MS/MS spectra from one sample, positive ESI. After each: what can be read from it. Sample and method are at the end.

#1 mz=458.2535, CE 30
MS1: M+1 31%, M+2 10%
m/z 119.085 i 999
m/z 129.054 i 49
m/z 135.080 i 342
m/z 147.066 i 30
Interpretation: Formula only (level 4): ion C26H36NO6+; adduct uncertain. Elutes at 1.0 min.
Annotated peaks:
  135.080 C9H11O+
  129.054 C6H9O3+
  119.085 C9H11+

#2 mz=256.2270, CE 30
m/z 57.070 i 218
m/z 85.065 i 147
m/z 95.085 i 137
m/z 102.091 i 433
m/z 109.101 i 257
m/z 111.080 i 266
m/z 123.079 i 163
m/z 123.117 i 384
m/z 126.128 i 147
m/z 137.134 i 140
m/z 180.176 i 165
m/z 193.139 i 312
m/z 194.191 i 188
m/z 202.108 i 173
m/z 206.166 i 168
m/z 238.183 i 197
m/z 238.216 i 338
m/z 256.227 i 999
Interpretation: Ion formula C15H30NO2+; adduct and structure open. (p = 0.99). Elutes at 0.9 min.
Annotated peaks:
  256.227 C15H30NO2+ (precursor)
  238.216 C15H28NO+
  206.166 C14H22O+•
  194.191 C13H24N+
  123.117 C9H15+
  111.080 C7H11O+
  109.101 C8H13+
  95.085 C7H11+
  85.065 C5H9O+
  57.070 C4H9+

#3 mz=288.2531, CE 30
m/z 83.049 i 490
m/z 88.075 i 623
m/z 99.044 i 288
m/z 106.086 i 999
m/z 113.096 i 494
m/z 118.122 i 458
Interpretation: Ion formula C16H34NO3+; adduct and structure open. (p = 0.93). Elutes at 1.0 min.
Annotated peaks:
  113.096 C7H13O+
  99.044 C5H7O2+
  83.049 C5H7O+

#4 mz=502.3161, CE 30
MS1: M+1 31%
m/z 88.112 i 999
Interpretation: The ion is best explained as C29H44NO6+. Elutes at 1.1 min.

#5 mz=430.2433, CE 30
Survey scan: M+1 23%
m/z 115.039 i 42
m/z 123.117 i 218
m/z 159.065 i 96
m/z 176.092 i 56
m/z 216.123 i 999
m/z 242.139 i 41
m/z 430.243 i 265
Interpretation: Ion formula C21H36NO8+; adduct and structure open. Likely class: Carboxylic acids and derivatives. (p = 0.99). Elutes at 1.0 min.
Annotated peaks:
  430.243 C21H36NO8+ (precursor)
  242.139 C12H20NO4+
  216.123 C10H18NO4+
  176.092 C7H14NO4+
  159.065 C7H11O4+
  123.117 C9H15+
  115.039 C5H7O3+

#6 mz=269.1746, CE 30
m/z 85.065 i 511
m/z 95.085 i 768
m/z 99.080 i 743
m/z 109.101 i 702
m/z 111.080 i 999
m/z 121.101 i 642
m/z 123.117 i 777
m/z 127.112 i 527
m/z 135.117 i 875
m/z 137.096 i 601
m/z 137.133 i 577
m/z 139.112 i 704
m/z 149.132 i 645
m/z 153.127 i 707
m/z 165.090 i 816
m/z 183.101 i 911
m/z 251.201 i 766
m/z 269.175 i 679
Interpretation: Ion formula C15H25O4+; adduct and structure open. (p = 0.98). Elutes at 1.0 min.
Annotated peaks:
  269.175 C15H25O4+ (precursor)
  183.101 C10H15O3+
  165.090 C10H13O2+
  153.127 C10H17O+
  149.132 C11H17+
  139.112 C9H15O+
  137.133 C10H17+
  137.096 C9H13O+
  135.117 C10H15+
  127.112 C8H15O+
  123.117 C9H15+
  121.101 C9H13+
  111.080 C7H11O+
  109.101 C8H13+
  99.080 C6H11O+
  95.085 C7H11+
  85.065 C5H9O+

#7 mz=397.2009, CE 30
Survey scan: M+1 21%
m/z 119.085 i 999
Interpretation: Ion formula C24H29O5+; adduct and structure open. (p = 0.96). Elutes at 1.1 min.
Annotated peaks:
  119.085 C9H11+
Chance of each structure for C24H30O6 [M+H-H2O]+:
  Dimethyldibenzylidene sorbitol, Cc1ccc(C2OC3COC(c4ccc(C)c(C)c4)OC3C(C(O)CO)O2)cc1C 0.21
  Cc1ccc(C)c(C2OC3COC(c4cc(C)ccc4C)OC3C(C(O)CO)O2)c1 0.07
  other 0.72

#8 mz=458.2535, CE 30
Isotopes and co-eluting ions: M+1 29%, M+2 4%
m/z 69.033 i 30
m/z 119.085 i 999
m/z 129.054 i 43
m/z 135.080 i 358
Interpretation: Precursor ion composition C26H36NO6+; no structure assigned. Elutes at 1.1 min.
Annotated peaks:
  135.080 C9H11O+
  129.054 C6H9O3+
  119.085 C9H11+

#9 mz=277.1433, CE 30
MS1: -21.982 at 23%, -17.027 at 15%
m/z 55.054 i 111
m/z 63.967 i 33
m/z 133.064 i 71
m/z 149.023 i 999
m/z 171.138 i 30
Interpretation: Ion formula C16H21O4+; adduct and structure open. (p = 0.97). Elutes at 1.1 min.
Annotated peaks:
  149.023 C8H5O3+
  133.064 C9H9O+
  55.054 C4H7+

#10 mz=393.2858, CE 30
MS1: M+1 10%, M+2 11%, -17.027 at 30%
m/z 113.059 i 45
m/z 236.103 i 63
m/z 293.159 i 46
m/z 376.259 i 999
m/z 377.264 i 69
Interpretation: Tentative composition C21H37N4O3+. (p = 0.61). Elutes at 0.9 min.
Annotated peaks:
  376.259 C21H34N3O3+
  236.103 C11H14N3O3+
  113.059 C6H9O2+

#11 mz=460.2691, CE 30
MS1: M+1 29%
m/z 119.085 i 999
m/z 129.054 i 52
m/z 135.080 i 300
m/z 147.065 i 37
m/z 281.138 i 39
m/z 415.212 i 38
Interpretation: Precursor ion composition C26H38NO6+; no structure assigned. Elutes at 1.0 min.
Annotated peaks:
  135.080 C9H11O+
  129.054 C6H9O3+
  119.085 C9H11+

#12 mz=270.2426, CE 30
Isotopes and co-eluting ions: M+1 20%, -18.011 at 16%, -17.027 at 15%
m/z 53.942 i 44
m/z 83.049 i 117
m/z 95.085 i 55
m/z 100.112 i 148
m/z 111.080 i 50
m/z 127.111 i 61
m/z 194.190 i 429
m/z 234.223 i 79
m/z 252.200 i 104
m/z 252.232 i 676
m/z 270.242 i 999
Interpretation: Ion C16H32NO2+, likely [M+H]+ of C16H31NO2; structure open. (p = 0.70). Elutes at 1.0 min.
Annotated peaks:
  270.242 C16H32NO2+ (precursor)
  252.232 C16H30NO+
  194.190 C13H24N+
  127.111 C8H15O+
  111.080 C7H11O+
  100.112 C6H14N+
  95.085 C7H11+
  83.049 C5H7O+

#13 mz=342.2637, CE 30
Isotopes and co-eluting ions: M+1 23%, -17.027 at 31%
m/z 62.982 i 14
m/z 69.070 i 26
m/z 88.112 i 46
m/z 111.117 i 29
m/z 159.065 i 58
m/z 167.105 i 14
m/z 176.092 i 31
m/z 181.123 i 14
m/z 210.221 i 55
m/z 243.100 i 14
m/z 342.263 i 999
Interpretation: Ion formula C19H36NO4+; adduct and structure open. (p = 0.97). Elutes at 1.0 min.
Annotated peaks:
  342.263 C19H36NO4+ (precursor)
  210.221 C14H28N+
  176.092 C7H14NO4+
  167.105 C10H15O2+
  159.065 C7H11O4+
  111.117 C8H15+
  88.112 C5H14N+
  69.070 C5H9+

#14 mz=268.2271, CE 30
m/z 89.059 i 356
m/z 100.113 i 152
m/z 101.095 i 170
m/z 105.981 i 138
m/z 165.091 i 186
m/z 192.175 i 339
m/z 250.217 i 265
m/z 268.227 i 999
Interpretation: Ion formula C16H30NO2+; adduct and structure open. (p = 0.94). Elutes at 0.9 min.
Annotated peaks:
  268.227 C16H30NO2+ (precursor)
  250.217 C16H28NO+
  192.175 C13H22N+
  101.095 C6H13O+

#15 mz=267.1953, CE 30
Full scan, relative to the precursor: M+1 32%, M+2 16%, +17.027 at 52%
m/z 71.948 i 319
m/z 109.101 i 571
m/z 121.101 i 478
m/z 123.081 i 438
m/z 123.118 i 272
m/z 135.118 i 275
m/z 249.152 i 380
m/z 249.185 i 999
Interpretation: Ion formula C16H27O3+; adduct and structure open. (p = 0.95). Elutes at 1.0 min.
Annotated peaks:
  249.185 C16H25O2+
  123.118 C9H15+
  123.081 C8H11O+
  121.101 C9H13+
  109.101 C8H13+

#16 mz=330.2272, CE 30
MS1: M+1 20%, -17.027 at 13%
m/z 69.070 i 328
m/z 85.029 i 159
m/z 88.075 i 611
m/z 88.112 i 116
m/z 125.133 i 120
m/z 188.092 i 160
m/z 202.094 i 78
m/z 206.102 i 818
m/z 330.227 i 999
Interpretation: Ion formula C17H32NO5+; adduct and structure open. (p = 0.95). Elutes at 1.0 min.
Annotated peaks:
  330.227 C17H32NO5+ (precursor)
  206.102 C8H16NO5+
  188.092 C8H14NO4+
  125.133 C9H17+
  88.112 C5H14N+
  88.075 C4H10NO+
  85.029 C4H5O2+
  69.070 C5H9+

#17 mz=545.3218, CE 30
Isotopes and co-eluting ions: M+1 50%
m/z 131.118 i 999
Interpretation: Ion C29H40F3N6O+; neutral C29H39F3N6O, RDBE 12; structure open. Elutes at 1.1 min.
Annotated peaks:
  131.118 C6H15N2O+

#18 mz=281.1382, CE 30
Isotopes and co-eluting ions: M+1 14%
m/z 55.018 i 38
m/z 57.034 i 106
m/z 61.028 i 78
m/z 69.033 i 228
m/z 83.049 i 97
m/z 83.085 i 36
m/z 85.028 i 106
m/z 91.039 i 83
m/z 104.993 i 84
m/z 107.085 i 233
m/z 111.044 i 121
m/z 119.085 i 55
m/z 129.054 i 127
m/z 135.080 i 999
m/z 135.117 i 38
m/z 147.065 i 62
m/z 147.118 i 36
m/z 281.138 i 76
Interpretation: Ion formula C15H21O5+; adduct and structure open. (p = 1.00). Elutes at 1.0 min.
Annotated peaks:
  281.138 C15H21O5+ (precursor)
  147.065 C6H11O4+
  135.080 C9H11O+
  129.054 C6H9O3+
  119.085 C9H11+
  111.044 C6H7O2+
  107.085 C8H11+
  91.039 C3H7O3+
  85.028 C4H5O2+
  83.049 C5H7O+
  69.033 C4H5O+
  61.028 C2H5O2+
  57.034 C3H5O+
Chance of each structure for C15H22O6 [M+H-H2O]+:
  Cc1ccc(C2OC(CO)C(O)C(C(O)CO)O2)cc1C 0.27
  Cc1ccc(C2OCC(O)C(C(O)C(O)CO)O2)cc1C 0.09
  Cc1ccc(C2OCC(O)C(C(O)C(O)CO)O2)c(C)c1 0.07
  other 0.57

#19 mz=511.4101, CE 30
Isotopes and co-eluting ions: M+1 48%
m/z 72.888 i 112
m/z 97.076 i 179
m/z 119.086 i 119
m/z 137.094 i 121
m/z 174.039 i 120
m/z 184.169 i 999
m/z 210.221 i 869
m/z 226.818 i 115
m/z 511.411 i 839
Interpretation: The ion is best explained as C29H55N2O5+. Elutes at 1.0 min.
Annotated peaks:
  511.411 C29H55N2O5+ (precursor)
  210.221 C14H28N+
  184.169 C11H22NO+
  174.039 C6H8NO5+
  119.086 C9H11+
  97.076 C5H9N2+

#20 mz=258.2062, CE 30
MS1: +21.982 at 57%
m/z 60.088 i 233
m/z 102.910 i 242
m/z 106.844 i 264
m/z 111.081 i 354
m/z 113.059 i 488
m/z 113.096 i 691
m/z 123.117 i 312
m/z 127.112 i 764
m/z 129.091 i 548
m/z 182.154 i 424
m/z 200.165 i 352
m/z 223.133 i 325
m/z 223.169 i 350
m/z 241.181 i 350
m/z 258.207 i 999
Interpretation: Ion formula C14H28NO3+; adduct and structure open. (p = 0.92). Elutes at 1.0 min.
Annotated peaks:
  258.207 C14H28NO3+ (precursor)
  223.169 C14H23O2+
  200.165 C11H22NO2+
  182.154 C11H20NO+
  129.091 C7H13O2+
  127.112 C8H15O+
  123.117 C9H15+
  113.096 C7H13O+
  113.059 C6H9O2+
  111.081 C7H11O+

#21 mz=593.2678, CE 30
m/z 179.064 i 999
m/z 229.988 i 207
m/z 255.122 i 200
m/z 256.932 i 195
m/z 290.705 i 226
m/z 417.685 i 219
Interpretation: Not annotated. Elutes at 0.9 min.

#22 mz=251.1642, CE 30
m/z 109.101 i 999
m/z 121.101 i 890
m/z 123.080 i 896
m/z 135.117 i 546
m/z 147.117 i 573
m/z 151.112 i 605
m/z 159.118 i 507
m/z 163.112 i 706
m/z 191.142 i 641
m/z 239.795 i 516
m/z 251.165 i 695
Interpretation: Ion formula C15H23O3+; adduct and structure open. (p = 0.99). Elutes at 1.0 min.
Annotated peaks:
  251.165 C15H23O3+ (precursor)
  191.142 C13H19O+
  163.112 C11H15O+
  151.112 C10H15O+
  147.117 C11H15+
  135.117 C10H15+
  123.080 C8H11O+
  121.101 C9H13+
  109.101 C8H13+
Chance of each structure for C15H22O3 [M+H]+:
  CC(C)=C1CC2OC2(C)CCC2OC2(C)CC1=O 0.12
  other 0.88

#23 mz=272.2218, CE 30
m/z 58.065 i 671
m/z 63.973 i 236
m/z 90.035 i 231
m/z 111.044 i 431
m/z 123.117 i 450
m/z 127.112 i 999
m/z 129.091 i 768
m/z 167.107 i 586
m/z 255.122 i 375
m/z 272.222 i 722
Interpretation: Ion formula C15H30NO3+; adduct and structure open. (p = 1.00). Elutes at 1.1 min.
Annotated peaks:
  272.222 C15H30NO3+ (precursor)
  129.091 C7H13O2+
  127.112 C8H15O+
  123.117 C9H15+
  111.044 C6H7O2+

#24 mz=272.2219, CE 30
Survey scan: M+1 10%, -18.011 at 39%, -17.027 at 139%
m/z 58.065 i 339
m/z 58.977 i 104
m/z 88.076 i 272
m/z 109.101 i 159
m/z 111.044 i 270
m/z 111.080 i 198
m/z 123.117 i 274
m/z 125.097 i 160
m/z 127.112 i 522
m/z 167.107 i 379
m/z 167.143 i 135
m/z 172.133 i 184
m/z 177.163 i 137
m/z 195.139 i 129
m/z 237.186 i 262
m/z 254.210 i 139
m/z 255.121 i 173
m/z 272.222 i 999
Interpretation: Ion formula C15H30NO3+; adduct and structure open. (p = 1.00). Elutes at 1.0 min.
Annotated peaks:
  272.222 C15H30NO3+ (precursor)
  254.210 C15H28NO2+
  177.163 C13H21+
  172.133 C9H18NO2+
  167.143 C11H19O+
  127.112 C8H15O+
  125.097 C8H13O+
  123.117 C9H15+
  111.080 C7H11O+
  111.044 C6H7O2+
  109.101 C8H13+

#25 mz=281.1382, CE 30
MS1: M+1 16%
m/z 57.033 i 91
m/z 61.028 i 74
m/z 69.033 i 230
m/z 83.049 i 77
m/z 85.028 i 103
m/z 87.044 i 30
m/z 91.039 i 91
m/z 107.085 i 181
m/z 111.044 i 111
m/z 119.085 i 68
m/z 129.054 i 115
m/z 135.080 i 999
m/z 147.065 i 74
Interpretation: Ion formula C15H21O5+; adduct and structure open. (p = 1.00). Elutes at 1.1 min.
Annotated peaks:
  147.065 C6H11O4+
  135.080 C9H11O+
  129.054 C6H9O3+
  119.085 C9H11+
  111.044 C6H7O2+
  107.085 C8H11+
  91.039 C3H7O3+
  85.028 C4H5O2+
  83.049 C5H7O+
  69.033 C4H5O+
  61.028 C2H5O2+
  57.033 C3H5O+
Chance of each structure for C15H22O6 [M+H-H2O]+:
  Cc1ccc(C2OC(CO)C(O)C(C(O)CO)O2)cc1C 0.27
  Cc1ccc(C2OCC(O)C(C(O)C(O)CO)O2)cc1C 0.09
  Cc1ccc(C2OCC(O)C(C(O)C(O)CO)O2)c(C)c1 0.07
  other 0.57

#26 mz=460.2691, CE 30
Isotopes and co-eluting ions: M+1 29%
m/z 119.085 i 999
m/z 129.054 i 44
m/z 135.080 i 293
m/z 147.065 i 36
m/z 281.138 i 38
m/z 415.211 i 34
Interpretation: Formula only (level 4): ion C26H38NO6+; adduct uncertain. Elutes at 1.1 min.
Annotated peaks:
  135.080 C9H11O+
  129.054 C6H9O3+
  119.085 C9H11+

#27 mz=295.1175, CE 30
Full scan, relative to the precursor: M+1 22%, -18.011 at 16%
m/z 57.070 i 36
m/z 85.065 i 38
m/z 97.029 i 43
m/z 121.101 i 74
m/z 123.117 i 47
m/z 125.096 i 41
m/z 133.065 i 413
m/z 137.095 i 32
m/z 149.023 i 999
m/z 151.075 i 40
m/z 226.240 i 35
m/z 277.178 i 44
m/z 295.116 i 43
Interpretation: Tentative composition C15H19O6+. (p = 0.83). Elutes at 1.0 min.
Annotated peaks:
  295.116 C15H19O6+ (precursor)
  151.075 C9H11O2+
  149.023 C8H5O3+
  133.065 C9H9O+
  125.096 C8H13O+
  123.117 C9H15+
  121.101 C9H13+
  97.029 C5H5O2+

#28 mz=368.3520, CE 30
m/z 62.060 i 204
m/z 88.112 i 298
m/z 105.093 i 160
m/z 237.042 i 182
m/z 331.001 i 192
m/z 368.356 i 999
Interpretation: NAE 21:1, C23H45NO2, [M+H]+; N-acylethanolamine by its class-specific fragments. Elutes at 1.1 min.
Annotated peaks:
  368.356 C23H46NO2+ (precursor)
  88.112 C5H14N+
  62.060 C2H8NO+

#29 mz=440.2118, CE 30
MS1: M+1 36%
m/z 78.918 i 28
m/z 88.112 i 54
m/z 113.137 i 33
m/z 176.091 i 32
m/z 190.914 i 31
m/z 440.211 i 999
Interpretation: No annotation. Elutes at 1.0 min.

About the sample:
Organism: Caenorhabditis elegans
Mass spectrometer: Thermo Orbitrap ID-X Tribrid
Study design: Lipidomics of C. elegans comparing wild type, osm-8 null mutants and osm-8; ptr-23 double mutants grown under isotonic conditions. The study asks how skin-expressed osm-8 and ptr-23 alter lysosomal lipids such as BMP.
Time: day 1 adult
Material: whole worms (day 1 adults)
Method: positive mode lipidomics, C18
Medium: NGM plates with OP50, 51 mM NaCl
Genotype: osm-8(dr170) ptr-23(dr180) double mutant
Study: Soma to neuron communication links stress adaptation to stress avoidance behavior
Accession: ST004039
